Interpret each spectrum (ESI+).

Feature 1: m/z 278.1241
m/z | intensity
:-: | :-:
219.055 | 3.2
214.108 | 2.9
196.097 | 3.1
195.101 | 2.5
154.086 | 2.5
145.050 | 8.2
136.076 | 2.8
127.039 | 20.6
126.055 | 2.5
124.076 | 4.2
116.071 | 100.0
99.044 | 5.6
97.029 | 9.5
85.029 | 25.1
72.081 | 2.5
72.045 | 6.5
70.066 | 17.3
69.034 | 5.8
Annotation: Likely formula C11H19NO7 ([M+H]+, ion C11H20NO7+). Class: Organooxygen compounds. (p = 0.92). tR 0.6 min.

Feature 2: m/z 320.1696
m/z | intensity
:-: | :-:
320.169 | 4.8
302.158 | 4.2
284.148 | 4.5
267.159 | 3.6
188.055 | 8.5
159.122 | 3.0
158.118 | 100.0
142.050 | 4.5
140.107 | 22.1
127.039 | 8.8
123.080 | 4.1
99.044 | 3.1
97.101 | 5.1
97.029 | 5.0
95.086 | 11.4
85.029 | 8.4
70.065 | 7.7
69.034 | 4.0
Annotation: The ion is C14H26NO7+. (p = 1.00). tR 1.8 min.

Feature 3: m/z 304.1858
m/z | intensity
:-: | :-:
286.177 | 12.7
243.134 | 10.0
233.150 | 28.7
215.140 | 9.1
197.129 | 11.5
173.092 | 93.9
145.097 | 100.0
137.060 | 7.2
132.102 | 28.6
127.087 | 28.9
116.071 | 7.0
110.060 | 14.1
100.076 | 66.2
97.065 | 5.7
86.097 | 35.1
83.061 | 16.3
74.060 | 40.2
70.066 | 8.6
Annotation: Likely formula C13H25N3O5 ([M+H]+, ion C13H26N3O5+). Class: Polypeptides. (p = 0.98). tR 1.2 min.
Candidates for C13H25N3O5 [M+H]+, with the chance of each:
- Ala-Thr-Leu, CC(C)CC(NC(=O)C(NC(=O)C(C)N)C(C)O)C(=O)O (0.11)
- Thr-Ala-Leu, CC(C)CC(NC(=O)C(C)NC(=O)C(N)C(C)O)C(=O)O (0.06)
- Ala-Thr-Ile, CCC(C)C(NC(=O)C(NC(=O)C(C)N)C(C)O)C(=O)O (0.04)
- something else (0.79)

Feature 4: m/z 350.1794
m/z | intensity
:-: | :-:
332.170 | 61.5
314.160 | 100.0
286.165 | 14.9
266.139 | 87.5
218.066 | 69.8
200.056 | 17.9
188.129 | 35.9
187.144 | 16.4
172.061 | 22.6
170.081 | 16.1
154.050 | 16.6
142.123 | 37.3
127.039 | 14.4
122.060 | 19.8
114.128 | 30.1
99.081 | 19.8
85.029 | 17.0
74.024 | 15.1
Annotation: Likely formula C15H27NO8 ([M+H]+, ion C15H28NO8+). (p = 0.97). tR 1.6 min.

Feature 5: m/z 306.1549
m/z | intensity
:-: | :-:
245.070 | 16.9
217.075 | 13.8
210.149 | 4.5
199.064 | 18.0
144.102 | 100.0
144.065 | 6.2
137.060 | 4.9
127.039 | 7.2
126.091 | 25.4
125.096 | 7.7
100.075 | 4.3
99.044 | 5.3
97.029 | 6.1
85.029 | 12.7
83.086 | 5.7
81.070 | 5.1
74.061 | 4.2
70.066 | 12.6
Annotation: The ion is C13H24NO7+. (p = 0.99). tR 1.0 min.

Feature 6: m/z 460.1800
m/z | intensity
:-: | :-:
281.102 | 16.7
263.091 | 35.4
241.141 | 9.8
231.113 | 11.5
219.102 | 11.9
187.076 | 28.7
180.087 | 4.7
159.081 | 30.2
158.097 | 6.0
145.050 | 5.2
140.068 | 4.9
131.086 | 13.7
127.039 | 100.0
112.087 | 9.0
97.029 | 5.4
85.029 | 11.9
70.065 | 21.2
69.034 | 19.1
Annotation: The ion is C20H30NO11+. (p = 0.99). tR 1.9 min.

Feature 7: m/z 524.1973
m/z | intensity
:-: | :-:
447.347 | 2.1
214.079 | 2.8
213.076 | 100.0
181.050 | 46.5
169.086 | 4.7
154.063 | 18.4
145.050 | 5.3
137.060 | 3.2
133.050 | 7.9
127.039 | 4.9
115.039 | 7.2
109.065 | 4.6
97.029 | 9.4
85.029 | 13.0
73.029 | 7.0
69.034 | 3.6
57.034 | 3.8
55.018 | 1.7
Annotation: Level 3: related to the [M+NH4]+ ion of Primeverin, COC(=O)c1ccc(OC)cc1OC1OC(COC2OCC(O)C(O)C2O)C(O)C(O)C1O, with +CH2O (+30.0106 Da). That gives C21H30O14 ([M+NH4]+). The link is tentative. tR 2.0 min.

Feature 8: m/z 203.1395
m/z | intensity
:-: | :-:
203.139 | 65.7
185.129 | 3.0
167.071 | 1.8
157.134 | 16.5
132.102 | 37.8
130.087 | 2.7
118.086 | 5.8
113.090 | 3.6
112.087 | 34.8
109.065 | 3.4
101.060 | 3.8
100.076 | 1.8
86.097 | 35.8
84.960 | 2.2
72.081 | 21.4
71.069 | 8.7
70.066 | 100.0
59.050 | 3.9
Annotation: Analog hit: Pro-ile | CCC(C)C(NC(=O)C1CCCN1)C(=O)O | [M+H]+ | delta -26.0157 | -C2H2. Formula C9H18N2O3, [M+H]+. The link is tentative. tR 0.6 min.

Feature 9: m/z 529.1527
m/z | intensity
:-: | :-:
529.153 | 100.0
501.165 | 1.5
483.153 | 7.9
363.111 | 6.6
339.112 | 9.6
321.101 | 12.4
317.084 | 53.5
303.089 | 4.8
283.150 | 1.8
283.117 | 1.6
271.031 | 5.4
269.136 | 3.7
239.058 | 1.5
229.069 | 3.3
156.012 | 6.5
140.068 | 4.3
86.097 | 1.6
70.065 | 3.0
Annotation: Likely formula C21H30O14 ([M+Na]+, ion C21H30NaO14+). This ion alone may not settle the call. (p = 0.93). tR 2.1 min.

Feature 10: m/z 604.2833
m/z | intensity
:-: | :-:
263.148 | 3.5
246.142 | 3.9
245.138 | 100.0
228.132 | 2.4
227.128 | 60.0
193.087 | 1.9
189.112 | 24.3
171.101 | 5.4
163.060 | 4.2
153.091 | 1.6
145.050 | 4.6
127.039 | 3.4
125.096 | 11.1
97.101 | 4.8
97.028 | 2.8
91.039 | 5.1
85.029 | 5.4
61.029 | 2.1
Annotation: Likely formula C24H42O16 ([M+NH4]+, ion C24H46NO16+). (p = 0.99). tR 2.2 min.

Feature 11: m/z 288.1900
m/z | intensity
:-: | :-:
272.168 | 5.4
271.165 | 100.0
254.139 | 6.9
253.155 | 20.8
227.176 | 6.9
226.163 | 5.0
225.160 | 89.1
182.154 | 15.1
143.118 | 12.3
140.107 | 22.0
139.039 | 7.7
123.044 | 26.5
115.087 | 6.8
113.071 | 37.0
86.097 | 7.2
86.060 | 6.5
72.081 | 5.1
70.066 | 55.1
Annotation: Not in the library, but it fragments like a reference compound (CC(CO)NC(CCCNC(N)=O)C(=O)O) offset by +54.0470 = +C4H6. So [M+H]+ of C13H25N3O4. The link is tentative. tR 1.6 min.

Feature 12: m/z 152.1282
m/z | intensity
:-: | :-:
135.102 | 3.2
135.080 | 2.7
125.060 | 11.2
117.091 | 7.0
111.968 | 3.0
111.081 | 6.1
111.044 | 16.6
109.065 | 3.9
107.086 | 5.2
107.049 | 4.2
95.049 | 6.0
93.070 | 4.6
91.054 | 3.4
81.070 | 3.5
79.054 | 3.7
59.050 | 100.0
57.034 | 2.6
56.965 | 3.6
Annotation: Likely formula C6H14O3 ([M+NH4]+, ion C6H18NO3+). Class: Organooxygen compounds. (p = 0.98). tR 0.7 min.

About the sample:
Organism or sample type: Homo sapiens
Acquired on: Q Exactive
Run details: clinical group: healthy; method: C18 positive ESI, Q Exactive; material: feces; extract: ethanol-water (9:1)
Project: Amerindians UrbanizationGradient
